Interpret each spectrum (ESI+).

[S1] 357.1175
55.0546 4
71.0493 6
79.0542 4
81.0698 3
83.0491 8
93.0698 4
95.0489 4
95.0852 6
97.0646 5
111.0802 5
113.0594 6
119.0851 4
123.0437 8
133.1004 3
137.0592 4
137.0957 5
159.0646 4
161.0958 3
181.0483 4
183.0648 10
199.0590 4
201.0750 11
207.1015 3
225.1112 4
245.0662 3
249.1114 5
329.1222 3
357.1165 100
Tentative composition C16H21O9+. Retention 2.5 min.
Fragment ions: 55.0546 C4H7+ | 71.0493 C4H7O+ | 79.0542 C6H7+ | 81.0698 C6H9+ | 83.0491 C5H7O+ | 93.0698 C7H9+ | 95.0489 C6H7O+ | 95.0852 C7H11+ | 97.0646 C6H9O+ | 111.0802 C7H11O+ | 113.0594 C6H9O2+ | 119.0851 C9H11+ | 123.0437 C7H7O2+ | 137.0592 C8H9O2+ | 137.0957 C9H13O+ | 159.0646 C7H11O4+ | 161.0958 C11H13O+ | 181.0483 C9H9O4+ | 183.0648 C9H11O4+ | 199.0590 C9H11O5+ | 201.0750 C9H13O5+ | 207.1015 C12H15O3+ | 225.1112 C12H17O4+ | 249.1114 C14H17O4+ | 329.1222 C15H21O8+ (loss of CO) | 357.1165 precursor

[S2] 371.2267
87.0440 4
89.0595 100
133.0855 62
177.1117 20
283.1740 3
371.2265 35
Ion formula C16H35O9+; adduct and structure open. Retention 2.4 min.
Fragment ions: 89.0595 C4H9O2+ | 371.2265 precursor

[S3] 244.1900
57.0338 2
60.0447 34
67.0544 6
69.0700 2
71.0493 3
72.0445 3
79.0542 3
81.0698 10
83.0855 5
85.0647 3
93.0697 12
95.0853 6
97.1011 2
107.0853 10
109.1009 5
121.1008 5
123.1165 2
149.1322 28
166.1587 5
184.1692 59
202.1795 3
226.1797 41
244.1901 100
Ion formula C13H26NO3+; adduct and structure open. Retention 2.4 min.
Fragment ions: 60.0447 C2H6NO+ | 67.0544 C5H7+ | 71.0493 C4H7O+ | 72.0445 C3H6NO+ | 79.0542 C6H7+ | 81.0698 C6H9+ | 83.0855 C6H11+ | 85.0647 C5H9O+ | 93.0697 C7H9+ | 95.0853 C7H11+ | 97.1011 C7H13+ | 107.0853 C8H11+ | 109.1009 C8H13+ | 121.1008 C9H13+ | 149.1322 C11H17+ (loss of C2H9NO3) | 166.1587 C11H20N+ (loss of C2H6O3) | 184.1692 C11H22NO+ (loss of C2H4O2) | 202.1795 C11H24NO2+ (loss of C2H2O) | 226.1797 C13H24NO2+ (loss of H2O) | 244.1901 precursor

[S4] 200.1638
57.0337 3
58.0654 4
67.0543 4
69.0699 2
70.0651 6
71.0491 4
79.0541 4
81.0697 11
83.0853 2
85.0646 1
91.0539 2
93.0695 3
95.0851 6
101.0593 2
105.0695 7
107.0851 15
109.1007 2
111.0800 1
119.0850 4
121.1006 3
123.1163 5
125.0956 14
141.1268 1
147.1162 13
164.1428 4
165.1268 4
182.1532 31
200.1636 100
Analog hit: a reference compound | CCCC(C)CC(CN)CC(=O)O | [M+H]+ | delta +12.0000 | +C. (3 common, 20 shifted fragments) That gives C11H21NO2 ([M+H]+). The formula is firmer than the structure. Retention 2.5 min.
Fragment ions: 57.0337 C3H5O+ | 67.0543 C5H7+ | 69.0699 C5H9+ | 71.0491 C4H7O+ | 79.0541 C6H7+ | 81.0697 C6H9+ | 83.0853 C6H11+ | 85.0646 C5H9O+ | 91.0539 C7H7+ | 93.0695 C7H9+ | 95.0851 C7H11+ | 101.0593 C5H9O2+ (loss of C6H13N) | 105.0695 C8H9+ (loss of C3H13NO2) | 107.0851 C8H11+ (loss of C3H11NO2) | 109.1007 C8H13+ (loss of C3H9NO2) | 111.0800 C7H11O+ (loss of C4H11NO) | 119.0850 C9H11+ (loss of C2H11NO2) | 121.1006 C9H13+ (loss of C2H9NO2) | 123.1163 C9H15+ (loss of C2H7NO2) | 147.1162 C11H15+ (loss of 2 H2O + NH3) | 164.1428 C11H18N+ (loss of 2 H2O) | 165.1268 C11H17O+ (loss of H2O + NH3) | 182.1532 C11H20NO+ (loss of H2O) | 200.1636 precursor

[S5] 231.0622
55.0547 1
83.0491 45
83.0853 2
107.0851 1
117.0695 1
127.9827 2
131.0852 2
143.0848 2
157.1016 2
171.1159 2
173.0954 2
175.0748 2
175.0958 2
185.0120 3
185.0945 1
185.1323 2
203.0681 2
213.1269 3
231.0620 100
C11H12NaO4+; most likely C11H12O4 as [M+Na]+. No structure assigned. This ion alone may not settle the call. Retention 2.3 min.
Fragment ions: 83.0491 C5H7O+ | 203.0681 C10H12NaO3+ (loss of CO) | 231.0620 precursor

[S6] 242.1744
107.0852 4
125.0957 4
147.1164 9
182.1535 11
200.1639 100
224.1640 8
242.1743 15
C13H24NO3+; most likely C13H23NO3 as [M+H]+. No structure assigned. Retention 2.5 min.
Fragment ions: 125.0957 C8H13O+ | 147.1164 C11H15+ (loss of C2H9NO3) | 182.1535 C11H20NO+ (loss of C2H4O2) | 200.1639 C11H22NO2+ (loss of C2H2O) | 224.1640 C13H22NO2+ (loss of H2O) | 242.1743 precursor

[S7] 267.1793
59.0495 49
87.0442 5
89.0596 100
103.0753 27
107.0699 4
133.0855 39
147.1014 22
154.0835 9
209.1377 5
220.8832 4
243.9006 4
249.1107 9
C12H27O6+; most likely C12H26O6 as [M+H]+. No structure assigned. Retention 2.3 min.
Possible structures for C12H26O6 [M+H]+ (probability): CC(O)COCCOCCOCCOCC(C)O, p=8% | CC(CO)OCCOCCOCCOC(C)CO, p=5% | OCCCOCCOCCOCCOCCCO, p=5% | CC(CO)OCC(C)OCCOCCOCCO (in silico), p=4% | CC(O)COC(C)COCCOCCOCCO (in silico), p=3% | something else, p=75%
Fragment ions: 59.0495 C3H7O+ | 87.0442 C4H7O2+ | 89.0596 C4H9O2+ | 103.0753 C5H11O2+ | 107.0699 C4H11O3+ | 147.1014 C7H15O3+ | 209.1377 C9H21O5+ (loss of C3H6O)

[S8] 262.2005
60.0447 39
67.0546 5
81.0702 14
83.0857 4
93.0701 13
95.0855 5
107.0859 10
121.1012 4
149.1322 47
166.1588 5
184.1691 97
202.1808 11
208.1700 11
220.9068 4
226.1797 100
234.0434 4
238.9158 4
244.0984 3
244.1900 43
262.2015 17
C13H28NO4+; most likely C13H27NO4 as [M+H]+. No structure assigned. Retention 2.4 min.
Fragment ions: 60.0447 C2H6NO+ | 67.0546 C5H7+ | 81.0702 C6H9+ | 93.0701 C7H9+ | 95.0855 C7H11+ | 107.0859 C8H11+ | 149.1322 C11H17+ | 166.1588 C11H20N+ (loss of C2H8O4) | 184.1691 C11H22NO+ (loss of C2H6O3) | 208.1700 C13H22NO+ (loss of 3 H2O) | 226.1797 C13H24NO2+ (loss of 2 H2O) | 244.1900 C13H26NO3+ (loss of H2O) | 262.2015 precursor

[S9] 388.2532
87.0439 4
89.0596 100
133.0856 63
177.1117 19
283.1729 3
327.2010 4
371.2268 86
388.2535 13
Best structure, with high confidence: Octaethylene glycol, OCCOCCOCCOCCOCCOCCOCCOCCO (C16H34O9, [M+NH4]+). Class: Organooxygen compounds. Retention 2.4 min.
Possible structures for C16H34O9 [M+NH4]+ (probability): Octaethylene glycol, OCCOCCOCCOCCOCCOCCOCCOCCO, p=92% | something else, p=8%
Fragment ions: 89.0596 C4H9O2+ from *CCOCCO | 371.2268 C16H35O9+ (loss of NH3) | 388.2535 precursor

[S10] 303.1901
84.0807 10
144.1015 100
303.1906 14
C14H27N2O5+; most likely C14H26N2O5 as [M+H]+. No structure assigned. Class: Carboxylic acids and derivatives. Retention 2.4 min.
Fragment ions: 84.0807 C5H10N+ | 144.1015 C7H14NO2+ | 303.1906 precursor

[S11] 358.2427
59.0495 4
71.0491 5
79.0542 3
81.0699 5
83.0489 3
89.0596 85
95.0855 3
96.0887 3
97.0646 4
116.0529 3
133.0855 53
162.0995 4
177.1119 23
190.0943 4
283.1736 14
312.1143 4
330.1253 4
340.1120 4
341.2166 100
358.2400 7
C15H36NO8+; most likely C15H32O8 as [M+NH4]+. No structure assigned. Class: Organooxygen compounds. Retention 2.5 min.
Possible structures for C15H32O8 [M+NH4]+ (probability): COCCOCCOCCOCCOCCOCCOCCO, p=30% | OCCCOCCOCCOCCOCCOCCOCCO, p=19% | CC(O)COCCOCCOCCOCCOCCOCCO, p=17% | CC(CO)OCCOCCOCCOCCOCCOCCO (in silico), p=3% | something else, p=31%
Fragment ions: 59.0495 C3H7O+ | 71.0491 C4H7O+ | 81.0699 C6H9+ | 89.0596 C4H9O2+ | 97.0646 C6H9O+ | 283.1736 C12H27O7+ (loss of C3H9NO) | 341.2166 C15H33O8+ (loss of NH3) | 358.2400 precursor

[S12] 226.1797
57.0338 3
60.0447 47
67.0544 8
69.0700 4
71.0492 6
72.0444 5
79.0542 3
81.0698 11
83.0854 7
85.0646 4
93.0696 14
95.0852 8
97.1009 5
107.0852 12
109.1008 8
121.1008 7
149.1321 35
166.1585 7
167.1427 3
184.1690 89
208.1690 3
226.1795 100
Ion formula C13H24NO2+; adduct and structure open. Retention 2.4 min.
Fragment ions: 60.0447 C2H6NO+ | 67.0544 C5H7+ | 69.0700 C5H9+ | 71.0492 C4H7O+ | 72.0444 C3H6NO+ | 81.0698 C6H9+ | 83.0854 C6H11+ | 85.0646 C5H9O+ | 93.0696 C7H9+ | 95.0852 C7H11+ | 97.1009 C7H13+ | 107.0852 C8H11+ | 109.1008 C8H13+ | 121.1008 C9H13+ | 149.1321 C11H17+ (loss of C2H7NO2) | 166.1585 C11H20N+ (loss of C2H4O2) | 184.1690 C11H22NO+ (loss of C2H2O) | 226.1795 precursor

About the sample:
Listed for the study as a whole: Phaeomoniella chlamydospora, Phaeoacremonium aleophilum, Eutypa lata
Acquired on: Q Exactive
Material: fungal culture extract
Project: Fungal Siderophores
